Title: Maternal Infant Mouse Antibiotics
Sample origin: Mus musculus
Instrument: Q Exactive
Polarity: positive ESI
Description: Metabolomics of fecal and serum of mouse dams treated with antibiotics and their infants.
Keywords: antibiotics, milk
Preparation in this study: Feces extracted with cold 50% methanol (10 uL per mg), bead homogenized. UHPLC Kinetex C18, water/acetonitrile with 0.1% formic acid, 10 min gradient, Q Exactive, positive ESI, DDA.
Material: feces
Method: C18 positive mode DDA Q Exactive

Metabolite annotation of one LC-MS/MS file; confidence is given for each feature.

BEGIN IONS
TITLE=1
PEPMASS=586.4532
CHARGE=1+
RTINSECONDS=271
89.0599 100 C4H9O2+
133.0862 62 C6H13O3+
371.2281 12 C16H35O9+
177.1124 11 C8H17O4+
239.1492 9 C10H23O6+
283.1756 6 C12H27O7+
195.1230 5 C8H19O5+
90.0632 5
87.0443 4 C4H7O2+
END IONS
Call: Ion C29H64NO10+, likely [M+NH4]+ of C29H60O10; structure open.

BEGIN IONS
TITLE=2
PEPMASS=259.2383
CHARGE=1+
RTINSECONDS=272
241.2278 100 C14H29N2O+ loss of H2O
198.2218 44 C13H28N+ loss of CH3NO2
73.0400 31 C2H5N2O+
69.0703 17 C5H9+
83.0858 16 C6H11+
242.2313 16
97.1013 13 C7H13+
55.0551 7 C4H7+
95.0857 7 C7H11+
61.0405 7
57.0707 6 C4H9+
199.2252 6
109.1014 6 C8H13+
81.0701 5 C6H9+
END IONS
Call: Ion C14H31N2O2+, likely [M+H]+ of C14H30N2O2; structure open.

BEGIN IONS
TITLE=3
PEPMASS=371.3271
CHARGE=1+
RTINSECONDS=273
268.2639 100 C17H34NO+
85.0286 25 C4H5O2+
269.2673 20
END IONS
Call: Composition C21H43N2O3+; not identified further. Likely class: Carboxylic acids and derivatives.

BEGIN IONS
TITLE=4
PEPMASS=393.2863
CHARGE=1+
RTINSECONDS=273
376.2601 100 C21H34N3O3+ loss of NH3
85.0286 43 C4H5O2+
183.1746 31 C12H23O+
377.2634 25
89.0599 11
95.0857 8 C7H11+
109.1014 8 C8H13+
195.1230 6
81.0701 5 C6H9+
302.1867 5
57.0704 4 C4H9+
83.0858 4 C6H11+
END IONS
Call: Best ion formula, uncertain: C21H37N4O3+.
Chance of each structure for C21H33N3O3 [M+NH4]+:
- CC(C)(C)C(=O)Nc1cc(NC(=O)C(C)(C)C)cc(NC(=O)C(C)(C)C)c1 (47%)
- something else (53%)

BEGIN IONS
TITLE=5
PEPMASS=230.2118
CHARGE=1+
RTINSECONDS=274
202.2167 100 C12H28NO+ loss of CO
230.2118 81 precursor
212.2011 38 C13H26NO+ loss of H2O
203.2202 15
57.0704 15 C4H9+
72.0447 15 C3H6NO+
62.0605 13 C2H8NO+
109.1014 11 C8H13+
184.2062 11 C12H26N+ loss of CH2O2
213.1851 9 C13H25O2+ loss of NH3
95.0857 8 C7H11+
107.0857 8 C8H11+
71.0859 7 C5H11+
123.1170 7 C9H15+
135.1170 6 C10H15+ loss of C3H13NO2
121.1014 6 C9H13+
213.2045 5
85.1014 5 C6H13+
83.0858 5 C6H11+
81.0701 5 C6H9+
END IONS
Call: Ion C13H28NO2+, likely [M+H]+ of C13H27NO2; structure open.

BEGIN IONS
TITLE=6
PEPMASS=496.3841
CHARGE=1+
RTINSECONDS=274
89.0599 100 C4H9O2+
133.0861 65 C6H13O3+
283.1754 65 C12H27O7+
177.1123 14 C8H17O4+
195.1230 8 C8H19O5+
151.0968 8 C6H15O4+
284.1789 7
239.1492 7 C10H23O6+
95.0857 6 C7H11+
165.0913 5 C10H13O2+
197.1901 5 C13H25O+
109.1014 5 C8H13+
184.0735 4
END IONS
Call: Ion C25H54NO8+, likely [M+NH4]+ of C25H50O8; structure open.

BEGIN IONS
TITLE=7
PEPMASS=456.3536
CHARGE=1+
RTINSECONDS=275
89.0599 100 C4H9O2+
133.0861 42 C6H13O3+
71.0859 34 C5H11+
57.0704 23 C4H9+
177.1124 9 C8H17O4+
73.0652 6 C4H9O+
201.1851 5 C12H25O2+
90.0632 5
439.3271 5 C22H47O8+ loss of NH3
123.0806 4 C8H11O+
95.0856 4 C7H11+
87.0442 4 C4H7O2+
69.0703 4 C5H9+
117.0912 4 C6H13O2+
137.0575 4
END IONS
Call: Ion C22H50NO8+, likely [M+NH4]+ of C22H46O8; structure open. Likely class: Organooxygen compounds.
Chance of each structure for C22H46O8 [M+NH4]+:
- CCCCCCCCOCCOCCOCCOCCOCCOCCOCCO (47%)
- CCCCC(CC)COCCOCCOCCOCCOCCOCCOCCO (9%)
- something else (44%)

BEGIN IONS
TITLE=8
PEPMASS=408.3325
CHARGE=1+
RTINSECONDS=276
195.1230 100 C8H19O5+
89.0599 58
133.0862 31
196.1264 8
197.1903 8 C13H25O+
151.0968 7 C6H15O4+
85.0651 7 C5H9O+
177.1124 6
107.0705 6 C4H11O3+
109.1014 6 C8H13+
95.0857 5 C7H11+
97.1014 5 C7H13+
69.0704 5 C5H9+
83.0858 4 C6H11+
81.0702 4 C6H9+
END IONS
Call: Ion C21H46NO6+, likely [M+NH4]+ of C21H42O6; structure open.

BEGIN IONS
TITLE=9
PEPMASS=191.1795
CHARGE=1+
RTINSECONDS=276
135.1171 100 C10H15+ loss of C4H8
191.1797 81 precursor
121.1014 74 C9H13+ loss of C5H10
107.0857 56 C8H11+ loss of C6H12
95.0857 36 C7H11+ loss of C7H12
109.1014 33 C8H13+ loss of C6H10
83.0858 31 C6H11+
149.1328 24 C11H17+ loss of C3H6
93.0701 24 C7H9+ loss of C7H14
69.0703 19 C5H9+
128.0195 17
119.0857 15 C9H11+ loss of C5H12
55.0548 13 C4H7+
136.1204 12
97.1014 12 C7H13+ loss of C7H10
81.0702 10 C6H9+
133.1015 8 C10H13+ loss of C4H10
105.0702 8 C8H9+ loss of C6H14
123.1169 8 C9H15+ loss of C5H8
122.1047 7
57.0704 5 C4H9+
79.0545 5 C6H7+
67.0547 5 C5H7+
108.0891 5
91.0544 5 C7H7+
133.0651 5
135.0807 4
58.0657 4
110.0088 4
END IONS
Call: Composition C14H23+; not identified further.

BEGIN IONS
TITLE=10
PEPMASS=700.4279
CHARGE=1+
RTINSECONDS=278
89.0599 100 C4H9O2+
105.0701 77 C8H9+
121.0650 76 C8H9O+
133.0862 52 C6H13O3+
87.0443 18 C4H7O2+
147.0807 14 C10H11O+
269.1540 11 C18H21O2+
131.0858 10 C10H11+
177.1124 9 C8H17O4+
149.0964 7 C10H13O+
106.0734 7
165.0913 7 C10H13O2+
122.0684 6
119.0493 5 C8H7O+
131.0705 5 C6H11O3+
93.0701 4 C7H9+
223.1121 4 C16H15O+
END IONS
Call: Ion C36H62NO12+, likely [M+NH4]+ of C36H58O12; structure open.

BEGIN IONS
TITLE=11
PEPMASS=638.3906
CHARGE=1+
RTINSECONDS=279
151.0757 100 C9H11O2+
191.1070 38 C12H15O2+
205.1227 30 C13H17O2+
175.0757 13 C11H11O2+
109.1014 12 C8H13+
95.0857 10 C7H11+
135.1171 9 C10H15+
152.0790 8
141.0185 7 C6H5O4+
165.0914 7 C10H13O2+
177.0914 7 C11H13O2+
219.1384 7 C14H19O2+
121.1014 6 C9H13+
81.0702 6 C6H9+
217.0863 6 C13H13O3+
123.1170 6 C9H15+
203.1798 6 C15H23+
245.2270 5 C18H29+
247.0972 5 C14H15O4+
291.0868 5 C15H15O6+
153.1277 5 C10H17O+
409.3110 5 C28H41O2+
107.0857 4 C8H11+
206.1258 4
149.1329 4 C11H17+
192.1101 4
END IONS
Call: Ion C34H56NO10+, likely [M+NH4]+ of C34H52O10; structure open. Likely class: Prenol lipids.

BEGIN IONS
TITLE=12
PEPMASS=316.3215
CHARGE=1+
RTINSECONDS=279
316.3216 100 precursor
106.0864 35
88.0759 19
57.0705 15 C4H9+
71.0859 9 C5H11+
270.2796 8 C17H36NO+ loss of C2H6O
85.1014 6 C6H13+
95.0857 6 C7H11+
70.0656 5
109.1014 5 C8H13+
83.0858 5 C6H11+
123.1170 5 C9H15+
81.0702 4 C6H9+
69.0703 3 C5H9+
281.2117 3
97.1013 3 C7H13+
121.1013 2 C9H13+
135.1171 2 C10H15+
107.0857 2 C8H11+
67.0547 2 C5H7+
74.0604 2
55.0548 2 C4H7+
113.0599 2
212.2011 2
55.0184 2 C3H3O+
122.0814 2
263.2010 2
93.0701 2 C7H9+
149.1328 2 C11H17+
97.0650 2 C6H9O+
56.0501 2
99.0806 1 C6H11O+
END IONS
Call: Composition C19H42NO2+; not identified further. Likely class: Fatty Acyls.

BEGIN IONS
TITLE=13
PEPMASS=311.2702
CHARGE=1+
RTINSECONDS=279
109.1014 100 C8H13+
311.2700 90 precursor
221.2268 80 C16H29+ loss of C2H6N2O2
95.0857 70 C7H11+
123.1170 61 C9H15+
81.0702 52 C6H9+
281.2592 43 C17H33N2O+ loss of CH2O
137.1328 41 C10H17+
197.1651 32 C11H21N2O+
83.0858 27 C6H11+
57.0704 21 C4H9+
69.0703 21 C5H9+
73.0400 18 C2H5N2O+
151.1484 16 C11H19+
67.0547 16 C5H7+
121.1014 16 C9H13+
222.2303 15
107.0857 15 C8H11+
135.1171 14 C10H15+
97.1014 14 C7H13+
149.1328 12 C11H17+
268.2639 12 C17H34NO+ loss of HNCO
238.2534 12 C16H32N+ loss of C2H3NO2
61.0402 12
295.2274 11
277.2168 11
165.1641 11 C12H21+
125.0963 10 C8H13O+
111.1170 9 C8H15+
282.2627 9
93.0701 9 C7H9+
231.2112 9 C17H27+ loss of CH8N2O2
97.0650 9 C6H9O+
168.1749 9 C11H22N+
55.0548 8 C4H7+
179.1798 8 C13H23+
END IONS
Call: Composition C18H35N2O2+; not identified further.

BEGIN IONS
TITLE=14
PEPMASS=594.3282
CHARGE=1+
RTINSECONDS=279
151.0757 100 C9H11O2+
191.1069 65 C12H15O2+
205.1227 22 C13H17O2+
175.0757 21 C11H11O2+
217.0864 11 C13H13O3+
177.0912 10 C11H13O2+
141.0184 9 C6H5O4+
152.0790 8
109.1014 8 C8H13+
263.2011 8 C17H27O2+
81.0702 8 C6H9+
192.1102 7
247.0971 7 C14H15O4+
95.0857 7 C7H11+
291.0865 7 C15H15O6+
149.1328 7 C11H17+
97.0650 6 C6H9O+
123.1171 5 C9H15+
123.0807 5 C8H11O+
383.2585 4 C25H35O3+
73.0652 4 C4H9O+
107.0856 4 C8H11+
121.1015 4 C9H13+
END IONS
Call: Ion C31H48NO10+, likely [M+NH4]+ of C31H44O10; structure open.

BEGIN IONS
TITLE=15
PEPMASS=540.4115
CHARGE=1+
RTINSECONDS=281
89.0599 100 C4H9O2+
133.0862 71 C6H13O3+
327.2020 40 C14H31O8+
197.1903 34 C13H25O+
104.1072 27
177.1124 14 C8H17O4+
109.1014 8 C8H13+
95.0857 8 C7H11+
179.1798 7 C13H23+
97.1014 7 C7H13+
69.0703 7 C5H9+
83.0858 7 C6H11+
86.0967 6
123.1171 5 C9H15+
81.0702 5 C6H9+
198.1937 5
111.1171 5 C8H15+
87.0442 4 C4H7O2+
71.0859 4 C5H11+
239.1494 4 C10H23O6+
99.0806 4 C6H11O+
END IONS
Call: Composition C27H58NO9+; not identified further.

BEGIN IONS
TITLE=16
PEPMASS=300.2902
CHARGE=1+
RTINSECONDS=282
282.2796 100 C18H36NO+ loss of H2O
300.2901 29 precursor
283.2829 21
100.0758 21
95.0857 9 C7H11+
86.0602 9
265.2166 7
109.1014 7 C8H13+
81.0702 6 C6H9+
69.0703 6 C5H9+
57.0704 6 C4H9+
285.2065 5
71.0496 5 C4H7O+
249.1853 4
END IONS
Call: Composition C18H38NO2+; not identified further.

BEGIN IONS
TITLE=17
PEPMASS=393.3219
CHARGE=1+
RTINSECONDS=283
89.0599 100
195.1230 91 C8H19O5+
133.0862 44
69.0703 23 C5H9+
151.0968 19 C6H15O4+
97.1014 18 C7H13+
83.0858 17 C6H11+
183.1747 17 C12H23O+
111.1170 13 C8H15+
95.0857 12 C7H11+
57.0705 11 C4H9+
109.1014 9 C8H13+
123.0807 9 C8H11O+
69.0452 9
81.0702 9 C6H9+
107.0705 8 C4H11O3+
177.1125 8
55.0548 7 C4H7+
85.0286 7 C4H5O2+
196.1264 7
113.0963 7 C7H13O+
123.1170 5 C9H15+
67.0547 5 C5H7+
85.0650 5 C5H9O+
121.1014 5 C9H13+
125.1328 5 C9H17+
71.0860 4 C5H11+
END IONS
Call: Ion C21H45O6+, likely [M+H]+ of C21H44O6; structure open.

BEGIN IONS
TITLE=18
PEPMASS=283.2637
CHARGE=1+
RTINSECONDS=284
95.0857 100 C7H11+
109.1014 87 C8H13+
81.0701 82 C6H9+
69.0703 73 C5H9+
283.2635 65 precursor
83.0858 60 C6H11+
123.1170 48 C9H15+
97.1013 46 C7H13+
85.0650 46 C5H9O+
121.1014 45 C9H13+
113.0711 45
67.0547 44 C5H7+
57.0704 42 C4H9+
73.0400 42
149.1327 38 C11H17+
71.0495 36 C4H7O+
135.1170 35 C10H15+
107.0857 33 C8H11+
265.2278 31
55.0548 31 C4H7+
93.0700 27 C7H9+
99.0806 22 C6H11O+
97.0650 18 C6H9O+
224.0202 17
71.0859 17 C5H11+
249.1852 17
119.0857 17 C9H11+
151.1484 15 C11H19+
111.0806 15 C7H11O+
85.1014 15 C6H13+
265.2161 15
111.1170 15 C8H15+
133.1013 15 C10H13+
137.1328 14 C10H17+
252.2688 14
125.0963 13 C8H13O+
END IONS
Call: Ion C18H35O2+, likely [M+H]+ of C18H34O2; structure open.
